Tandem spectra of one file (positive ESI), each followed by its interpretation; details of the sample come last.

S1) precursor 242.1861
56.0516 392 / 67.0564 852 / 69.0716 707 / 70.0671 240 / 71.0613 303 / 82.0643 245 / 84.0821 4844 / 85.0410 2258 / 86.0976 2365 C5H12N+ / 94.0660 241 / 95.0495 226 / 96.0807 324 / 98.0488 706 / 112.0377 288 / 112.0761 976 C6H10NO+ / 113.1083 3167 C6H13N2+ / 114.0426 703 / 129.1017 413 C6H13N2O+ / 141.1021 5913 C7H13N2O+ / 150.0530 373 / 152.1419 2620 / 169.0962 1245 C8H13N2O2+ / 170.1047 633 / 180.1377 613 C11H18NO+ / 196.1000 226 / 197.1646 5391 C11H21N2O+ / 225.1596 10000 C12H21N2O2+ / 242.1849 3384 C12H24N3O2+ precursor
ID: Ion C12H24N3O2+, likely [M+H]+ of C12H23N3O2; structure open. Retention time: 128 s.
Possible structures for C12H23N3O2 [M+H]+ (probability): 3-(4-aminobutyl)-6-(2-methylpropyl)piperazine-2,5-dione, CC(C)CC1NC(=O)C(CCCCN)NC1=O 38% | 3-(4-aminobutyl)-6-[(2S)-butan-2-yl]piperazine-2,5-dione, CCC(C)C1NC(=O)C(CCCCN)NC1=O (in silico) 10% | none of these 52%

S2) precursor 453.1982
70.0674 2225 / 84.0458 2502 / 116.0712 7065 C5H10NO2+ / 181.0970 5513 C9H13N2O2+ / 209.0922 5176 C10H13N2O3+ / 227.1021 10000 C10H15N2O4+ / 227.8652 287 / 228.0971 225 / 453.2007 307 C20H29N4O8+ precursor
ID: Ion formula C20H29N4O8+; adduct and structure open. Retention time: 117 s.

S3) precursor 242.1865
67.0569 888 / 69.0714 540 / 83.0774 311 / 84.0815 3538 C5H10N+ / 85.0392 2128 C3H5N2O+ / 86.0982 2330 / 93.0703 326 / 94.0658 291 / 95.0497 267 / 96.0834 367 / 98.0489 483 / 112.0780 1373 / 113.0335 1519 / 113.1078 3152 C6H13N2+ / 114.0433 501 / 124.0772 321 / 129.1029 1018 C6H13N2O+ / 139.0777 311 / 141.1018 4868 C7H13N2O+ / 152.1430 2164 C10H18N+ / 156.1103 500 / 167.0963 453 / 169.0974 1281 C8H13N2O2+ / 170.1057 702 / 180.1402 418 / 197.1642 4214 C11H21N2O+ / 225.1607 10000 C12H21N2O2+ / 242.1837 2477
ID: Ion C12H24N3O2+, likely [M+H]+ of C12H23N3O2; structure open. Retention time: 132 s.
Possible structures for C12H23N3O2 [M+H]+ (probability): 3-(4-aminobutyl)-6-(2-methylpropyl)piperazine-2,5-dione, CC(C)CC1NC(=O)C(CCCCN)NC1=O 39% | 3-(4-aminobutyl)-6-[(2S)-butan-2-yl]piperazine-2,5-dione, CCC(C)C1NC(=O)C(CCCCN)NC1=O (in silico) 10% | none of these 51%

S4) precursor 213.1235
61.0296 672 C2H5O2+ / 66.0347 819 C4H4N+ / 77.0400 766 / 80.0504 3484 C5H6N+ / 94.0651 1100 C6H8N+ / 107.0598 1425 C6H7N2+ / 108.0689 726 / 109.0736 955 / 110.0833 773 / 121.0755 3979 C7H9N2+ / 122.0840 5566 C7H10N2+• / 123.0918 9800 C7H11N2+ / 124.1006 596 / 131.0571 630 / 132.0713 707 / 133.0762 755 C8H9N2+ / 134.0842 1326 C8H10N2+• / 135.0915 10000 C8H11N2+ / 136.0986 579 / 147.0901 6465 / 148.1017 688 / 149.1083 7690 C9H13N2+ / 151.0885 2034 / 159.0910 1943 C10H11N2+ / 165.1018 1111 C9H13N2O+ / 177.1026 7734 C10H13N2O+ / 195.1133 3767 C10H15N2O2+ / 213.1228 5757 C10H17N2O3+ precursor
ID: Ion formula C10H17N2O3+; adduct and structure open. Likely class: Diazines. Retention time: 129 s.

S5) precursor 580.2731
70.0670 913 / 84.0457 1002 C4H6NO+ / 101.0714 862 C4H9N2O+ / 116.0705 767 C5H10NO2+ / 129.0665 1537 C5H9N2O2+ / 146.0923 2050 C5H12N3O2+ / 181.0970 3369 C9H13N2O2+ / 191.0815 1975 C10H11N2O2+ / 207.1020 1495 C12H15O3+ / 208.1085 914 C10H14N3O2+ / 209.0925 4209 C10H13N2O3+ / 226.1181 1902 C10H16N3O3+ / 227.1031 2830 / 239.1136 1359 / 240.0979 3062 C10H14N3O4+ / 257.1246 3899 / 319.1425 763 / 320.1259 886 / 337.1517 10000 / 338.1370 1932 / 354.1785 6245 / 355.1636 2494 / 372.1874 1272 C15H26N5O6+ / 437.2138 1794 C19H29N6O6+ / 448.1797 752 C15H26N7O9+ / 465.2089 6558 C20H29N6O7+ / 563.2389 829 / 580.2736 4221 C25H38N7O9+ precursor
ID: Ion C25H38N7O9+, likely [M+H]+ of C25H37N7O9; structure open. Retention time: 131 s.
Possible structures for C25H37N7O9 [M+H]+ (probability): NC(=O)CCC(NC(=O)C1CCCN1C(=O)C1CCC(=O)N1)C(=O)NC(CCC(N)=O)C(=O)N1CCCC1C(=O)O (in silico) 17% | none of these 83%

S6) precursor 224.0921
50.0191 165 / 51.0266 458 / 65.0407 563 / 77.0400 3210 / 78.0471 269 / 79.0556 3096 / 89.0385 149 / 90.0478 562 / 91.0556 5015 / 103.0549 4985 C8H7+ / 104.0619 948 / 105.0708 6250 C8H9+ / 107.0495 682 C7H7O+ / 115.0545 2050 C9H7+ / 117.0580 6997 C8H7N+• / 118.0652 1267 C8H8N+ / 119.0733 1201 C8H9N+• / 120.0808 586 C8H10N+ / 121.0645 183 / 130.0650 9009 C9H8N+ / 131.0490 263 / 131.0720 681 / 132.0804 10000 C9H10N+ / 150.0911 326 / 178.0852 4500 / 206.1164 174 / 208.0301 206 / 224.0903 149 C11H14NO4+ precursor
ID: Ion formula C11H14NO4+; adduct and structure open. Likely class: Carboxylic acids and derivatives. Retention time: 122 s.

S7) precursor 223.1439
51.0261 266 / 77.0404 2322 / 91.0568 911 / 93.0711 722 C7H9+ / 102.0473 159 / 103.0554 4939 C8H7+ / 109.0756 437 C6H9N2+ / 117.0581 144 / 118.0663 262 / 118.9989 140 / 119.0749 199 / 120.0362 236 / 120.0813 10000 C8H10N+ / 123.0863 134 / 132.0862 186 / 133.0138 223 / 135.0922 369 / 137.1078 2468 C8H13N2+ / 149.1073 393 / 151.1244 179 / 160.9546 138 / 162.9724 144 / 163.1246 303 / 164.9820 171 / 177.0948 406 / 191.0012 1904 / 207.0330 1836 / 223.1438 3557 C12H19N2O2+ precursor
ID: Ion formula C12H19N2O2+; adduct and structure open. Retention time: 130 s.

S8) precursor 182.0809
51.0257 435 / 65.0406 1158 / 66.0471 650 / 77.0395 2146 C6H5+ / 79.0561 961 / 80.0487 366 C5H6N+ / 91.0548 830 C7H7+ / 92.0503 490 C6H6N+ / 93.0358 298 / 93.0582 1172 C6H7N+• / 94.0674 428 / 107.0495 1208 C7H7O+ / 108.0815 1259 C7H10N+ / 109.0636 424 / 116.0484 332 / 120.0446 1682 / 121.0514 472 / 122.0597 1038 C7H8NO+ / 134.0591 1069 C8H8NO+ / 135.0424 808 / 136.0378 386 / 136.0754 1340 C8H10NO+ / 146.0595 308 / 149.0498 590 / 154.0511 308 / 164.0698 10000 C9H10NO2+ / 167.0611 470 / 182.0804 2231 C9H12NO3+ precursor
ID: Level 3: related to the [M+H]+ ion of 2-(4-Hydroxy-3-morpholinyl)-2-cyclohexen-1-one, O=C1CCC=CC1C1COCCN1O, with -CH4 (-16.0313 Da). Likely C9H11NO3, observed as [M+H]+. The formula is firmer than the structure. Retention time: 117 s.

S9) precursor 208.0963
77.0400 1818 / 91.0556 1321 / 93.0698 592 C7H9+ / 103.0553 859 C8H7+ / 104.0502 814 C7H6N+ / 105.0607 488 / 107.0517 371 / 115.0548 860 C9H7+ / 117.0702 760 C9H9+ / 121.0668 2344 / 127.0550 2190 C10H7+ / 130.0669 437 / 132.0477 407 / 133.0521 5762 C8H7NO+• / 134.0602 1953 C8H8NO+ / 135.0777 399 / 136.0763 587 C8H10NO+ / 145.0659 1871 C10H9O+ / 146.0601 3394 C9H8NO+ / 147.0659 1798 / 148.0755 7246 C9H10NO+ / 160.0768 600 C10H10NO+ / 162.0911 3147 C10H12NO+ / 163.0997 458 / 178.0487 372 / 192.0659 2057 C10H10NO3+ / 193.0743 4124 C10H11NO3+• / 208.0969 10000 C11H14NO3+ precursor
ID: Ion C11H14NO3+, likely [M+H]+ of C11H13NO3; structure open. Retention time: 115 s.

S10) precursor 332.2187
55.0566 762 / 56.0531 147 / 57.0595 122 / 69.0713 883 / 72.0820 4873 C4H10N+ / 74.0617 119 / 84.0445 226 / 84.0822 154 / 86.0974 10000 C5H12N+ / 102.0543 184 / 120.0655 469 C4H10NO3+ / 130.0502 172 / 162.0522 229 / 185.1645 5908 C10H21N2O+ / 201.0871 537 C8H13N2O4+ / 201.1233 475 C9H17N2O3+ / 213.1603 1672 C11H21N2O2+ / 215.1388 698 C10H19N2O3+ / 219.0978 114 / 219.1356 760 C9H19N2O4+ / 233.1479 466 / 243.1371 233 / 259.1100 128 / 286.0750 170 / 287.0987 160 / 314.1203 136 / 314.1964 157 / 314.2147 333
ID: Ion C15H30N3O5+, likely [M+H]+ of C15H29N3O5; structure open. Likely class: Polypeptides. Retention time: 131 s.
Possible structures for C15H29N3O5 [M+H]+ (probability): Leu-Val-Thr, CC(C)CC(N)C(=O)NC(C(=O)NC(C(=O)O)C(C)O)C(C)C 9% | Val-Leu-Thr, CC(C)CC(NC(=O)C(N)C(C)C)C(=O)NC(C(=O)O)C(C)O 5% | Ile-Val-Thr, CCC(C)C(N)C(=O)NC(C(=O)NC(C(=O)O)C(C)O)C(C)C 4% | none of these 82%

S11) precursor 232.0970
65.0408 467 / 81.0355 1395 / 91.0552 2825 C7H7+ / 115.0542 4050 C9H7+ / 117.0577 1377 C8H7N+• / 118.0656 6104 C8H8N+ / 127.0539 432 C10H7+ / 128.0624 844 / 139.0546 833 C11H7+ / 140.0634 600 / 141.0703 5840 C11H9+ / 146.0602 10000 C9H8NO+ / 147.0448 1099 C9H7O2+ / 149.0474 690 / 151.0563 1371 / 161.0610 851 C10H9O2+ / 162.0560 720 C9H8NO2+ / 164.0714 2886 C9H10NO2+ / 168.0552 462 / 169.0656 5122 C12H9O+ / 173.0625 511 / 175.0691 442 / 187.0762 1708 C12H11O2+ / 188.0706 1210 C11H10NO2+ / 197.0602 5293 C13H9O2+ / 214.0842 553 / 215.0699 1996 C13H11O3+ / 232.0952 1020 C13H14NO3+ precursor
ID: Ion formula C13H14NO3+; adduct and structure open. Likely class: Tetrahydroisoquinolines. Retention time: 122 s.

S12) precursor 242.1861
56.0522 517 / 67.0563 983 / 68.0521 267 / 69.0721 1075 / 73.0408 288 / 82.0682 266 / 84.0824 4524 / 85.0408 3826 C3H5N2O+ / 86.0974 2837 C5H12N+ / 95.0474 314 / 96.0819 1014 C6H10N+ / 112.0762 1735 C6H10NO+ / 113.0348 800 C4H5N2O2+ / 113.1089 1790 / 114.0437 282 / 123.0925 247 / 124.0760 426 C7H10NO+ / 129.1029 434 C6H13N2O+ / 141.1021 4897 C7H13N2O+ / 152.1426 3560 C10H18N+ / 169.0965 464 C8H13N2O2+ / 170.1045 709 / 180.1376 567 C11H18NO+ / 197.1650 5054 C11H21N2O+ / 212.1086 274 / 224.0994 263 / 225.1604 10000 C12H21N2O2+ / 242.1843 2639 C12H24N3O2+ precursor
ID: Ion formula C12H24N3O2+; adduct and structure open. Retention time: 121 s.

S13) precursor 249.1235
68.0510 339 / 77.0397 775 C6H5+ / 85.0772 1355 C4H9N2+ / 91.0560 1067 / 95.0498 741 C6H7O+ / 107.0486 520 C7H7O+ / 119.0492 1099 C8H7O+ / 123.0396 354 / 123.0475 457 / 135.0684 609 / 143.0641 419 / 147.0416 587 / 148.0748 301 / 158.0894 311 / 159.0886 649 / 165.0547 543 C9H9O3+ / 168.0826 294 / 169.0874 389 / 174.0912 313 / 175.0905 300 / 176.1086 1237 / 186.0904 2195 C12H12NO+ / 189.0982 408 / 203.0874 805 / 203.1173 10000 C12H15N2O+ / 231.0769 408 / 231.1106 423 / 249.1236 6841 C13H17N2O3+ precursor
ID: Ion C13H17N2O3+, likely [M+H]+ of C13H16N2O3; structure open. Retention time: 112 s.

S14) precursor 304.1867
56.0521 267 / 72.0792 246 / 74.0619 555 / 84.0456 187 / 86.0972 10000 C5H12N+ / 102.0576 189 / 120.0638 295 / 128.0608 231 / 130.0477 252 / 137.0662 249 / 155.1178 307 / 157.1330 6338 C8H17N2O+ / 173.0924 246 / 185.1275 1359 C9H17N2O2+ / 186.0928 255 / 188.0668 198 / 191.0974 259 / 201.0865 721 C8H13N2O4+ / 201.1196 398 / 212.0652 173 / 215.1356 1305 / 225.1245 255 / 230.0843 232 / 233.1512 312 / 256.0939 231 / 268.1114 279 / 286.1010 230 / 286.1754 903 C13H24N3O4+
ID: Ion C13H26N3O5+, likely [M+H]+ of C13H25N3O5; structure open. Likely class: Polypeptides. Retention time: 123 s.

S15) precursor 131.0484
50.0184 806 / 51.0264 3604 / 53.0405 329 / 74.0178 168 / 75.0247 106 / 76.0327 170 / 77.0394 10000 C6H5+ / 102.0467 849 / 103.0540 7104 C8H7+
ID: Ion formula C9H7O+; adduct and structure open. Retention time: 118 s.

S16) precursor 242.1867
56.0525 487 / 57.0482 304 / 58.0315 225 / 67.0566 1169 / 69.0719 660 / 71.0614 236 / 82.0666 241 / 84.0820 5942 C5H10N+ / 85.0410 2925 / 85.0650 209 / 86.0979 3508 / 94.0663 251 / 95.0491 396 / 96.0807 469 C6H10N+ / 98.0477 749 / 112.0762 1444 C6H10NO+ / 113.0354 1285 C4H5N2O2+ / 113.1082 3850 C6H13N2+ / 114.0427 809 / 129.1023 490 C6H13N2O+ / 141.1022 7285 C7H13N2O+ / 152.1436 3447 C10H18N+ / 169.0961 1838 / 170.1053 731 / 180.1368 865 / 197.1651 6069 C11H21N2O+ / 225.1595 10000 C12H21N2O2+ / 242.1866 3638 C12H24N3O2+ precursor
ID: Ion C12H24N3O2+, likely [M+H]+ of C12H23N3O2; structure open. Retention time: 129 s.
Possible structures for C12H23N3O2 [M+H]+ (probability): 3-(4-aminobutyl)-6-(2-methylpropyl)piperazine-2,5-dione, CC(C)CC1NC(=O)C(CCCCN)NC1=O 38% | 3-(4-aminobutyl)-6-[(2S)-butan-2-yl]piperazine-2,5-dione, CCC(C)C1NC(=O)C(CCCCN)NC1=O (in silico) 10% | none of these 52%

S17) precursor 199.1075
53.0417 651 / 54.0415 533 / 66.0357 1049 / 68.0516 948 / 69.0632 459 / 70.0655 706 C4H8N+ / 72.0836 528 / 80.0508 1135 C5H6N+ / 81.0363 511 / 94.0658 2444 C6H8N+ / 95.0607 1357 C5H7N2+ / 96.0683 1615 / 107.0619 1478 / 109.0770 4644 C6H9N2+ / 110.0833 961 / 111.0934 1772 / 121.0769 2328 C7H9N2+ / 122.0836 4246 C7H10N2+• / 123.0913 688 C7H11N2+ / 135.0934 3704 / 137.0709 5532 C7H9N2O+ / 138.0790 10000 C7H10N2O+• / 139.0872 4580 C7H11N2O+ / 151.0857 3884 C8H11N2O+ / 163.0858 2040 C9H11N2O+ / 181.0986 721 C9H13N2O2+ / 182.1142 466 / 199.1078 3855 C9H15N2O3+ precursor
ID: Ion C9H15N2O3+, likely [M+H]+ of C9H14N2O3; structure open. Likely class: Diazines. Retention time: 112 s.

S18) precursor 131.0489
50.0189 1121 / 51.0262 4148 / 53.0429 221 / 62.0201 138 / 63.0251 219 / 75.0235 130 / 76.0303 234 / 77.0396 10000 C6H5+ / 102.0471 924 / 103.0542 8027 C8H7+
ID: Ion formula C9H7O+; adduct and structure open. Retention time: 117 s.

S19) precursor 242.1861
56.0524 463 / 67.0563 754 / 69.0723 842 / 83.0496 278 / 84.0819 3530 C5H10N+ / 85.0406 2720 C3H5N2O+ / 86.0983 2355 / 95.0527 267 / 96.0837 963 / 111.0533 310 / 112.0396 292 / 112.0770 1361 C6H10NO+ / 113.0355 991 C4H5N2O2+ / 113.1093 1279 / 114.0399 303 / 129.1022 406 C6H13N2O+ / 141.1022 3911 C7H13N2O+ / 152.1438 2668 C10H18N+ / 155.0330 419 / 169.1008 520 / 170.1094 726 / 180.1403 983 / 183.0672 356 / 196.0865 339 / 197.1650 4761 C11H21N2O+ / 224.0644 299 / 225.1599 10000 C12H21N2O2+ / 242.1873 3059 C12H24N3O2+ precursor
ID: Ion formula C12H24N3O2+; adduct and structure open. Retention time: 124 s.

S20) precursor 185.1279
55.0568 856 / 56.0515 119 / 59.0520 135 / 68.0510 912 / 69.0575 169 / 70.0660 351 / 72.0839 164 / 83.0622 176 / 84.0790 129 / 85.0767 1808 C4H9N2+ / 86.0973 139 / 96.0799 151 / 97.0765 169 / 98.0964 322 / 110.0970 143 / 112.1110 168 / 122.0970 358 / 123.0920 117 / 139.1226 10000 C8H15N2+ / 167.1176 188 / 185.1274 2739 C9H17N2O2+ precursor
ID: Ion formula C9H17N2O2+; adduct and structure open. Retention time: 109 s.

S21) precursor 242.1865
56.0534 504 / 65.0379 180 / 67.0563 918 / 69.0591 209 / 69.0718 540 / 71.0628 205 / 82.0652 226 / 84.0822 4797 / 85.0408 2343 C3H5N2O+ / 86.0976 2493 C5H12N+ / 95.0482 248 / 96.0816 332 / 98.0493 524 / 112.0755 1445 C6H10NO+ / 113.0348 992 C4H5N2O2+ / 113.1082 2888 C6H13N2+ / 114.0418 628 / 129.1023 493 C6H13N2O+ / 138.0903 262 / 141.1027 5576 C7H13N2O+ / 152.1439 2399 C10H18N+ / 169.0966 1482 C8H13N2O2+ / 170.1046 564 / 180.1381 800 C11H18NO+ / 196.0950 203 / 197.1654 5078 C11H21N2O+ / 225.1601 10000 C12H21N2O2+ / 242.1862 3716 C12H24N3O2+ precursor
ID: Ion C12H24N3O2+, likely [M+H]+ of C12H23N3O2; structure open. Retention time: 131 s.
Possible structures for C12H23N3O2 [M+H]+ (probability): 3-(4-aminobutyl)-6-(2-methylpropyl)piperazine-2,5-dione, CC(C)CC1NC(=O)C(CCCCN)NC1=O 39% | 3-(4-aminobutyl)-6-[(2S)-butan-2-yl]piperazine-2,5-dione, CCC(C)C1NC(=O)C(CCCCN)NC1=O (in silico) 10% | none of these 51%

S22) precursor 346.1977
55.0570 1009 / 72.0820 7197 C4H10N+ / 73.0867 316 / 86.0972 7646 C5H12N+ / 98.0979 400 / 137.9678 310 / 144.1015 4631 C7H14NO2+ / 148.0651 556 / 168.0801 365 / 170.0831 413 / 171.1122 414 C8H15N2O2+ / 175.1121 372 / 184.1163 381 / 185.0857 578 / 185.1644 10000 C10H21N2O+ / 186.0959 534 / 204.1154 452 / 213.1581 2524 / 229.0772 372 / 231.0771 881 / 233.1151 2185 C9H17N2O5+ / 243.1672 1014 / 249.0829 749 / 270.1090 462 / 271.1159 723 / 271.1659 405 C13H23N2O4+ / 300.1297 670 / 328.1622 573
ID: Ion C15H28N3O6+, likely [M+H]+ of C15H27N3O6; structure open. Likely class: Polypeptides. Retention time: 128 s.

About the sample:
Source given for the study: vinegar
Instrument: Agilent 5977B,  TripleTOF5600
Run details: material: commercial vinegar
Study: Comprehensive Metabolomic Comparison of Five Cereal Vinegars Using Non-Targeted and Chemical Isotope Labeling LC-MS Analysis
Tags: GC-MS, LC-MS
Accession: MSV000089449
